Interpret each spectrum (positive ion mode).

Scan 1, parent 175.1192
70.065[999] [C4H8N+ loss of C2H7N3O2]; 175.119[835] [precursor]; 60.056[720]; 116.071[662] [C5H10NO2+ loss of CH5N3]; 132.021[494]; 130.098[254] [C5H12N3O+ loss of CH3NO]; 158.092[230] [C6H12N3O2+ loss of NH3]; 159.077[82]; 112.087[77] [C5H10N3+ loss of CH5NO2]; 134.019[76]
Assignment: [M+H]+ of C6H14N4O2. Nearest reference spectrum Arginine, N=C(N)NCCCC(N)C(=O)O; the fit is partial, so an isomer is as likely. Observed at 0.2 min.

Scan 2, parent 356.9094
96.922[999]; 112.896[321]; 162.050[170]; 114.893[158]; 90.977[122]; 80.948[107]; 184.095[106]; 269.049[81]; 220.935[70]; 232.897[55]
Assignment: Not annotated. Observed at 0.2 min.

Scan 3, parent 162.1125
162.112[999] [precursor]; 103.039[275] [C4H7O3+ loss of C3H9N]; 60.081[196] [C3H10N+ loss of C4H6O3]; 102.091[67] [C5H12NO+ loss of C2H4O2]; 85.028[56] [C4H5O2+ loss of C3H11NO]; 104.042[12]; 61.085[7]
Assignment: Ion formula C7H16NO3+; adduct and structure open. (p = 1.00). Observed at 0.3 min.

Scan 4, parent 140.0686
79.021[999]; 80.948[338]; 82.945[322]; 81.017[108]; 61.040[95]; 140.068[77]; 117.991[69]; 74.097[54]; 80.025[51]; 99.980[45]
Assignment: Unassigned. Observed at 0.3 min.

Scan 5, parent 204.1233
85.028[999] [C4H5O2+ acylcarnitine marker]; 204.123[399] [precursor]; 60.081[165] [C3H10N+ protonated trimethylamine]; 145.050[149] [C6H9O4+ (*CC(CC(=O)O)OC(C)=O)]; 86.032[47]; 72.081[45]; 144.102[31] [C7H14NO2+ loss of C2H4O2]
Assignment: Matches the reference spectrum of Acetylcarnitine. Formula C9H18NO4, ion [M]+, structure CC(=O)OC(CC(=O)O)C[N+](C)(C)C. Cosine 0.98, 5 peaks. Observed at 0.3 min.

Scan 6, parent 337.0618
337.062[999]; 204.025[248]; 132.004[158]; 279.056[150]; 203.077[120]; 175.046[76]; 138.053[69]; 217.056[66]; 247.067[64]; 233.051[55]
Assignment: Unassigned. Observed at 0.3 min.

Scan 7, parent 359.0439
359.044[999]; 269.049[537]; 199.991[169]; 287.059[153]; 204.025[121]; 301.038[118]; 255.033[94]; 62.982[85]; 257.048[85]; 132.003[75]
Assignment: Unassigned. Observed at 0.3 min.

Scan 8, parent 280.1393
262.129[999] [C11H20NO6+ loss of H2O]; 244.118[578] [C11H18NO5+ loss of 2 H2O]; 216.123[553] [C10H18NO4+ loss of CH2O2 + H2O]; 118.086[356] [C5H12NO2+ loss of C6H10O5]; 72.081[322] [C4H10N+]; 198.113[150] [C10H16NO3+ loss of CH6O4]; 130.087[137] [C6H12NO2+ loss of C5H10O5]; 263.132[134]; 234.134[127] [C10H20NO5+ loss of CH2O2]; 150.078[117]
Assignment: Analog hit: a known compound | CC(C)(C)C(N)C(=O)OCC(=O)C(O)C(O)C(O)CO | [M+H]+ | delta -14.0157 | -CH2. 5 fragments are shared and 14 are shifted. Likely C11H21NO7, observed as [M+H]+. The formula is firmer than the structure. Observed at 0.3 min.

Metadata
Source: Homo sapiens
MS platform: Q Exactive
Study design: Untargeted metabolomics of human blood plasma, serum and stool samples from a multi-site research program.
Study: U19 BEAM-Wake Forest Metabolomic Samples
Keywords: Serum, Plasma, Fecal
Repository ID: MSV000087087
